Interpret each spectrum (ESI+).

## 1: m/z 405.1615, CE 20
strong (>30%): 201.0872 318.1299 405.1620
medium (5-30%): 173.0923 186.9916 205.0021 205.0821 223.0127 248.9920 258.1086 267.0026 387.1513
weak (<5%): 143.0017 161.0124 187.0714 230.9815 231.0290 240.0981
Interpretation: Formula only (level 4): C21H22F2N2O4, [M+H]+.
Annotated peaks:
  143.0017 C5H2FNO3+•
  173.0923 C7H13N2O3+
  187.0714 C7H11N2O4+
  201.0872 C8H13N2O4+
  205.0821 C13H11F2+
  258.1086 C16H14F2N+ (loss of C5H9NO4)
  387.1513 C21H21F2N2O3+ (loss of H2O)
  405.1620 precursor

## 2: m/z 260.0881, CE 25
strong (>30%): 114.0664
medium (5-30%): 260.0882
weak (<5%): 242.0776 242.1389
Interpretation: The ion is C9H14N3O6+.
Annotated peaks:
  114.0664 C4H8N3O+ (loss of C5H6O5)
  242.0776 C9H12N3O5+ (loss of H2O)
  260.0882 precursor

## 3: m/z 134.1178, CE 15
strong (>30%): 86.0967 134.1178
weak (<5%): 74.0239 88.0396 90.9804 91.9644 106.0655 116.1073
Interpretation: The ion is C6H16NO2+. Likely class: Organonitrogen compounds.
Annotated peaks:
  86.0967 C5H12N+ (loss of CH4O2)
  116.1073 C6H14NO+ (loss of H2O)
  134.1178 precursor

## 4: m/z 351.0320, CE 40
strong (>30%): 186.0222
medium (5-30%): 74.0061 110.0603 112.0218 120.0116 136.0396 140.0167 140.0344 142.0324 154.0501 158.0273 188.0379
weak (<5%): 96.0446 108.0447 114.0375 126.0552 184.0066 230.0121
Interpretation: Likely formula C11H14N2O7S2 ([M+H]+, ion C11H15N2O7S2+). Likely class: Carboxylic acids and derivatives.
Annotated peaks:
  74.0061 C2H4NS+
  96.0446 C5H6NO+
  108.0447 C6H6NO+
  110.0603 C6H8NO+
  112.0218 C5H6NS+
  120.0116 C3H6NO2S+
  136.0396 C7H6NO2+
  140.0167 C6H6NOS+
  140.0344 C6H6NO3+
  142.0324 C6H8NOS+
  154.0501 C7H8NO3+ (loss of C4H7NO4S2)
  158.0273 C6H8NO2S+ (loss of C5H7NO5S)
  186.0222 C7H8NO3S+ (loss of C4H7NO4S)
  188.0379 C7H10NO3S+ (loss of C4H5NO4S)

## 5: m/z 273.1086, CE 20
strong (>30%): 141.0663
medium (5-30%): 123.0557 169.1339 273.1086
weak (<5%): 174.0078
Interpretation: Likely formula C11H16N2O6 ([M+H]+, ion C11H17N2O6+).
Annotated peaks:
  123.0557 C6H7N2O+ (loss of C5H10O5)
  141.0663 C6H9N2O2+ (loss of C5H8O4)
  273.1086 precursor

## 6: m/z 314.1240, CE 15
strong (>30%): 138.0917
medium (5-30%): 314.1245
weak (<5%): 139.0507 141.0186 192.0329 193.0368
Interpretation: Likely formula C14H19NO7 ([M+H]+, ion C14H20NO7+). Likely class: Organooxygen compounds.
Possible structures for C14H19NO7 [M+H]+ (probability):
  CN(C)c1ccc(OC2OC(C(=O)O)C(O)C(O)C2O)cc1, p=15%
  not listed, p=85%
Annotated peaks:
  138.0917 C8H12NO+ (loss of C6H8O6)
  141.0186 C6H5O4+ (loss of C8H15NO3)
  314.1245 precursor

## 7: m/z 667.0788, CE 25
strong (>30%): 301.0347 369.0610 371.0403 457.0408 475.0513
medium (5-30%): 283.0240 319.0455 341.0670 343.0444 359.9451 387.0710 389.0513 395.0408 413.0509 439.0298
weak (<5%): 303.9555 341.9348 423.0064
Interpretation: C27H23O20+ fits the precursor and fragments; [M+H]+ of C27H22O20. Structure not assigned.
Annotated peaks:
  301.0347 C15H9O7+
  319.0455 C15H11O8+
  341.0670 C18H13O7+
  343.0444 C17H11O8+
  369.0610 C19H13O8+
  371.0403 C18H11O9+
  387.0710 C19H15O9+
  389.0513 C18H13O10+
  395.0408 C20H11O9+
  413.0509 C20H13O10+
  439.0298 C21H11O11+
  457.0408 C21H13O12+
  475.0513 C21H15O13+ (loss of C6H8O7)

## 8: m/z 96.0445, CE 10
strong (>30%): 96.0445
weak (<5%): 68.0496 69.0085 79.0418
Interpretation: Likely formula C5H5NO ([M+H]+, ion C5H6NO+).
Possible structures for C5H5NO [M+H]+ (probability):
  1H-Pyrrole-2-carbaldehyde, O=Cc1ccc[nH]1, p=25%
  not listed, p=75%
Annotated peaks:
  68.0496 C4H6N+ (loss of CO)
  79.0418 C5H5N+•
  96.0445 precursor

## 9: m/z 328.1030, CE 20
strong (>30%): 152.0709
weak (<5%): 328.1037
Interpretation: The ion is C14H18NO8+.
Possible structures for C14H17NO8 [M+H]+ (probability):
  Acetaminophen glucuronide, CC(=O)Nc1ccc(OC2OC(C(=O)O)C(O)C(O)C2O)cc1, p=20%
  not listed, p=80%
Annotated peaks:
  152.0709 C8H10NO2+ (loss of C6H8O6)
  328.1037 precursor

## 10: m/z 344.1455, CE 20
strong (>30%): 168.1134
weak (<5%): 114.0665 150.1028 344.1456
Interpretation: Tentative composition C14H22N3O7+.
Annotated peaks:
  168.1134 C8H14N3O+ (loss of C6H8O6)
  344.1456 precursor

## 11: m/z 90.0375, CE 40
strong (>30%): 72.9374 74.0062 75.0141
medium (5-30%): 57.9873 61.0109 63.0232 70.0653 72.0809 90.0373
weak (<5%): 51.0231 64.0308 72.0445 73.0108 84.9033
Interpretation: Likely formula C3H7NS ([M+H]+, ion C3H8NS+).
Possible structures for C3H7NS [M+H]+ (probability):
  2-methylsulfanylethanimine, CSCC=N, p=15%
  N-methylsulfanylethenamine, C=CNSC, p=4%
  methyl ethanimidothioate, CSC(C)=N, p=4%
  not listed, p=77%
Annotated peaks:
  61.0109 C2H5S+ (loss of CH3N)
  74.0062 C2H4NS+ (loss of CH4)
  90.0373 precursor

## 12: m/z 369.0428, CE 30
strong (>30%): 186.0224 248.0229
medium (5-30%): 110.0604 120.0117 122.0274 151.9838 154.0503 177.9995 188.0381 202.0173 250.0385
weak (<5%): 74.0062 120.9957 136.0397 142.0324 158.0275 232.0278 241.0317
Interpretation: Likely formula C11H16N2O8S2 ([M+H]+, ion C11H17N2O8S2+). Likely class: Carboxylic acids and derivatives.
Annotated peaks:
  74.0062 C2H4NS+
  110.0604 C6H8NO+
  120.0117 C3H6NO2S+
  122.0274 C3H8NO2S+
  142.0324 C6H8NOS+
  154.0503 C7H8NO3+
  158.0275 C6H8NO2S+
  186.0224 C7H8NO3S+ (loss of C4H9NO5S)
  188.0381 C7H10NO3S+ (loss of C4H7NO5S)
  202.0173 C7H8NO4S+ (loss of C4H9NO4S)
  248.0229 C8H10NO6S+ (loss of C3H7NO2S)
  250.0385 C8H12NO6S+ (loss of C3H5NO2S)

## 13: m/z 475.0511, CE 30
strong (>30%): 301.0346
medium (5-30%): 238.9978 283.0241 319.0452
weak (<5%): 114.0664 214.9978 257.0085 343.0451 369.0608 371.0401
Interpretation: Precursor ion composition C21H15O13+; no structure assigned. May be an in-source fragment of scan 7.
Annotated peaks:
  301.0346 C15H9O7+ (loss of C6H6O6)
  319.0452 C15H11O8+ (loss of C6H4O5)

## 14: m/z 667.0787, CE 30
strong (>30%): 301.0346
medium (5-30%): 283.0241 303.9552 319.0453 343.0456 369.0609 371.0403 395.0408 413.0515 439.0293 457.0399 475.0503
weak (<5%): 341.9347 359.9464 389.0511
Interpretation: Level 4: C27H22O20 | [M+H]+.
Annotated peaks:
  301.0346 C15H9O7+
  319.0453 C15H11O8+
  343.0456 C17H11O8+
  369.0609 C19H13O8+
  371.0403 C18H11O9+
  395.0408 C20H11O9+
  413.0515 C20H13O10+
  439.0293 C21H11O11+
  457.0399 C21H13O12+
  475.0503 C21H15O13+ (loss of C6H8O7)

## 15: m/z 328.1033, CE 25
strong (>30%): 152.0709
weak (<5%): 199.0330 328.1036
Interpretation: The ion is C14H18NO8+.
Possible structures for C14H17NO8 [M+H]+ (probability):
  Acetaminophen glucuronide, CC(=O)Nc1ccc(OC2OC(C(=O)O)C(O)C(O)C2O)cc1, p=20%
  not listed, p=80%
Annotated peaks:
  152.0709 C8H10NO2+ (loss of C6H8O6)
  328.1036 precursor

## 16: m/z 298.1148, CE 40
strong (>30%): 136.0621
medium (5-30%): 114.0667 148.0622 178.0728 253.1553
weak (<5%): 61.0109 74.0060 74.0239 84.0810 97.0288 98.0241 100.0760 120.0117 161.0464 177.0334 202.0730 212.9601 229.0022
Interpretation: The ion is C11H16N5O5+.
Annotated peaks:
  74.0239 C2H4NO2+
  114.0667 C4H8N3O+ (loss of C7H8N2O4)
  136.0621 C5H6N5+ (loss of C6H10O5)
  148.0622 C6H6N5+ (loss of C5H10O5)
  178.0728 C7H8N5O+ (loss of C4H8O4)

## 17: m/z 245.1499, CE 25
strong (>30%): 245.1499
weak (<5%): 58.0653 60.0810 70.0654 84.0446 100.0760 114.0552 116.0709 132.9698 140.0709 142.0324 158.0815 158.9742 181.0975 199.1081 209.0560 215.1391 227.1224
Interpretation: The ion is C11H21N2O4+.
Annotated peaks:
  58.0653 C3H8N+ (loss of C8H13NO4)
  60.0810 C3H10N+ (loss of C8H11NO4)
  70.0654 C4H8N+ (loss of C7H13NO4)
  84.0446 C4H6NO+ (loss of C7H15NO3)
  100.0760 C5H10NO+ (loss of C6H11NO3)
  114.0552 C5H8NO2+ (loss of C6H13NO2)
  116.0709 C5H10NO2+ (loss of C6H11NO2)
  140.0709 C7H10NO2+ (loss of C4H11NO2)
  158.0815 C7H12NO3+ (loss of C4H9NO)
  181.0975 C9H13N2O2+ (loss of C2H8O2)
  199.1081 C9H15N2O3+ (loss of C2H6O)
  215.1391 C10H19N2O3+ (loss of CH2O)
  245.1499 precursor

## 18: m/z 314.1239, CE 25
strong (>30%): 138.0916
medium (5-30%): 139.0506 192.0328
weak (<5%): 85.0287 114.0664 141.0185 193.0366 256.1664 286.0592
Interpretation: Likely formula C14H19NO7 ([M+H]+, ion C14H20NO7+). Likely class: Organooxygen compounds.
Annotated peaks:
  138.0916 C8H12NO+ (loss of C6H8O6)
  141.0185 C6H5O4+ (loss of C8H15NO3)

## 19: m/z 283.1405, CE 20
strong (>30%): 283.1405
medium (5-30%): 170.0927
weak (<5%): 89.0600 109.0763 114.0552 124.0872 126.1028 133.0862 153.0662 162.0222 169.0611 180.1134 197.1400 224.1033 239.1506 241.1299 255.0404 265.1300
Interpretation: Likely formula C12H18N4O4 ([M+H]+, ion C12H19N4O4+). Likely class: Peptidomimetics.
Possible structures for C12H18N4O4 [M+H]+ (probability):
  CC(=O)NCCC(=O)NC(Cc1cncn1C)C(=O)O (in silico), p=19%
  not listed, p=81%
Annotated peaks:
  89.0600 C4H9O2+ (loss of C8H10N4O2)
  109.0763 C6H9N2+ (loss of C6H10N2O4)
  114.0552 C5H8NO2+ (loss of C7H11N3O2)
  124.0872 C6H10N3+ (loss of C6H9NO4)
  126.1028 C6H12N3+ (loss of C6H7NO4)
  133.0862 C6H13O3+ (loss of C6H6N4O)
  153.0662 C7H9N2O2+ (loss of C5H10N2O2)
  169.0611 C7H9N2O3+ (loss of C5H10N2O)
  170.0927 C7H12N3O2+ (loss of C5H7NO2)
  180.1134 C9H14N3O+ (loss of C3H5NO3)
  197.1400 C9H17N4O+ (loss of C3H2O3)
  224.1033 C10H14N3O3+ (loss of C2H5NO)
  239.1506 C11H19N4O2+ (loss of CO2)
  241.1299 C10H17N4O3+ (loss of C2H2O)
  265.1300 C12H17N4O3+ (loss of H2O)
  283.1405 precursor

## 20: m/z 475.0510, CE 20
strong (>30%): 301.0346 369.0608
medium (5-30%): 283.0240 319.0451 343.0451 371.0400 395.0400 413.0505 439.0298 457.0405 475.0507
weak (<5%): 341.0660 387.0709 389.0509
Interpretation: Level 4: C21H15O13+.
Annotated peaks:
  301.0346 C15H9O7+ (loss of C6H6O6)
  319.0451 C15H11O8+ (loss of C6H4O5)
  343.0451 C17H11O8+ (loss of C4H4O5)
  369.0608 C19H13O8+ (loss of C2H2O5)
  371.0400 C18H11O9+ (loss of C3H4O4)
  389.0509 C18H13O10+ (loss of C3H2O3)
  395.0400 C20H11O9+ (loss of CH4O4)
  413.0505 C20H13O10+ (loss of CH2O3)
  439.0298 C21H11O11+ (loss of 2 H2O)
  457.0405 C21H13O12+ (loss of H2O)
  475.0507 precursor

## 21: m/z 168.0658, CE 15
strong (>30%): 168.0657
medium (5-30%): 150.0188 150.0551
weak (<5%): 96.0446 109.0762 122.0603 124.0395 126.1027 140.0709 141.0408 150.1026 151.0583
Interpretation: Likely formula C8H9NO3 ([M+H]+, ion C8H10NO3+).
Possible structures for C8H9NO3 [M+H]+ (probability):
  2-Amino-3-methoxybenzoic acid, COc1cccc(C(=O)O)c1N, p=12%
  4-Methyl-3-hydroxyanthranilic acid, Cc1ccc(C(=O)O)c(N)c1O, p=3%
  CN1C(=O)C2=C(C1=O)C(O)CC2, p=3%
  not listed, p=82%
Annotated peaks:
  96.0446 C5H6NO+ (loss of C3H4O2)
  124.0395 C6H6NO2+ (loss of C2H4O)
  140.0709 C7H10NO2+ (loss of CO)
  150.0551 C8H8NO2+ (loss of H2O)
  168.0657 precursor

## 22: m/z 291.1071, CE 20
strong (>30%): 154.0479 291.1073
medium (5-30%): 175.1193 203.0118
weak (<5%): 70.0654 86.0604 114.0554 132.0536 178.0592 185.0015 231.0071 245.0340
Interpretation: Likely formula C11H16N4O4 ([M+Na]+, ion C11H16N4NaO4+).
Possible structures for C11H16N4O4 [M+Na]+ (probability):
  N-Acetyl-L-carnosine, CC(=O)NCCC(=O)NC(Cc1cnc[nH]1)C(=O)O, p=21%
  Hydroxyprolyl-Histidine, O=C(O)C(Cc1cnc[nH]1)NC(=O)C1CC(O)CN1, p=5%
  not listed, p=74%
Annotated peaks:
  154.0479 C5H9NNaO3+ (loss of C6H7N3O)
  291.1073 precursor

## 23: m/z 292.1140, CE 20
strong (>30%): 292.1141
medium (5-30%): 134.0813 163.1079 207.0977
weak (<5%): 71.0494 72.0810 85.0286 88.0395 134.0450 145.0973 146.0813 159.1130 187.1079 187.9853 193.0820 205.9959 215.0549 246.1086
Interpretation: Formula C10H17N3O7 ([M+H]+), rings plus double bonds: 4. No structure assigned.
Annotated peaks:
  71.0494 C4H7O+
  72.0810 C4H10N+
  85.0286 C4H5O2+
  88.0395 C3H6NO2+
  134.0450 C4H8NO4+ (loss of C6H10N2O3)
  134.0813 C5H12NO3+ (loss of C5H6N2O4)
  145.0973 C6H13N2O2+ (loss of C4H5NO5)
  146.0813 C6H12NO3+ (loss of C4H6N2O4)
  159.1130 C7H15N2O2+ (loss of C3H3NO5)
  163.1079 C6H15N2O3+ (loss of C4H3NO4)
  187.1079 C8H15N2O3+ (loss of C2H3NO4)
  193.0820 C6H13N2O5+ (loss of C4H5NO2)
  207.0977 C7H15N2O5+ (loss of C3H3NO2)
  215.0549 C9H11O6+ (loss of CH7N3O)
  246.1086 C9H16N3O5+ (loss of CH2O2)
  292.1141 precursor

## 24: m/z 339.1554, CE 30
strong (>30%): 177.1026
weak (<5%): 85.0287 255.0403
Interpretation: The ion is C16H23N2O6+.
Possible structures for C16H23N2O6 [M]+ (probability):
  CN1C(=O)CCC1c1ccc[n+](C2OC(CO)C(O)C(O)C2O)c1, p=30%
  not listed, p=70%
Annotated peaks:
  177.1026 C10H13N2O+ (loss of C6H10O5)

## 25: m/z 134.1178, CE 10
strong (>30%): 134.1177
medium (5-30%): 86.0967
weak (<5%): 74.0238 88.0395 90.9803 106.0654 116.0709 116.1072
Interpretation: The ion is C6H16NO2+. Likely class: Organonitrogen compounds.
Annotated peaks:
  86.0967 C5H12N+ (loss of CH4O2)
  116.1072 C6H14NO+ (loss of H2O)
  134.1177 precursor

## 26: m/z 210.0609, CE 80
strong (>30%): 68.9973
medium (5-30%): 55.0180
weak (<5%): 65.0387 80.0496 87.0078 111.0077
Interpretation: Formula C6H8O7 ([M+NH4]+), rings plus double bonds: 3. No structure assigned.
Annotated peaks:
  55.0180 C3H3O+ (loss of C3H9NO6)
  68.9973 C3HO2+ (loss of C3H11NO5)

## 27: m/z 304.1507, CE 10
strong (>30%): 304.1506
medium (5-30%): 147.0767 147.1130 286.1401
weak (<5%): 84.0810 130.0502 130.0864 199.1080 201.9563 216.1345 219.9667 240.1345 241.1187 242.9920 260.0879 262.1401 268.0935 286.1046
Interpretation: Likely formula C12H21N3O6 ([M+H]+, ion C12H22N3O6+).
Possible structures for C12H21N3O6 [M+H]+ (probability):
  CC(=O)NC(CC(=O)NCCCCC(N)C(=O)O)C(=O)O (in silico), p=20%
  not listed, p=80%
Annotated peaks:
  84.0810 C5H10N+
  130.0502 C5H8NO3+ (loss of C7H14N2O3)
  130.0864 C6H12NO2+ (loss of C6H10N2O4)
  147.0767 C5H11N2O3+ (loss of C7H11NO3)
  147.1130 C6H15N2O2+ (loss of C6H7NO4)
  199.1080 C9H15N2O3+ (loss of C3H7NO3)
  216.1345 C9H18N3O3+ (loss of C3H4O3)
  240.1345 C11H18N3O3+ (loss of CH2O2 + H2O)
  241.1187 C11H17N2O4+ (loss of CH5NO2)
  260.0879 C9H14N3O6+ (loss of C3H8)
  262.1401 C10H20N3O5+ (loss of C2H2O)
  286.1401 C12H20N3O5+ (loss of H2O)
  304.1506 precursor

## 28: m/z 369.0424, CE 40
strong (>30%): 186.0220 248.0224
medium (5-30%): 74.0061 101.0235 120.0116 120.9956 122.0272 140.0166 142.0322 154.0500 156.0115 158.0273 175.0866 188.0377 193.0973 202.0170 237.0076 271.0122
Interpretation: Likely formula C11H16N2O8S2 ([M+H]+, ion C11H17N2O8S2+). Likely class: Carboxylic acids and derivatives.
Annotated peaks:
  74.0061 C2H4NS+
  101.0235 C4H5O3+
  120.0116 C3H6NO2S+
  120.9956 C3H5O3S+
  122.0272 C3H8NO2S+
  140.0166 C6H6NOS+
  142.0322 C6H8NOS+
  154.0500 C7H8NO3+
  156.0115 C6H6NO2S+
  158.0273 C6H8NO2S+
  175.0866 C10H11N2O+ (loss of CH6O7S2)
  186.0220 C7H8NO3S+ (loss of C4H9NO5S)
  188.0377 C7H10NO3S+ (loss of C4H7NO5S)
  193.0973 C10H13N2O2+ (loss of CH4O6S2)
  202.0170 C7H8NO4S+ (loss of C4H9NO4S)
  237.0076 C7H9O7S+ (loss of C4H8N2OS)
  248.0224 C8H10NO6S+ (loss of C3H7NO2S)

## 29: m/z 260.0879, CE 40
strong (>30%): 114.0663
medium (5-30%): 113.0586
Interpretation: The ion is C9H14N3O6+.
Annotated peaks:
  114.0663 C4H8N3O+ (loss of C5H6O5)

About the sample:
Source given for the study: Homo sapiens
Dataset: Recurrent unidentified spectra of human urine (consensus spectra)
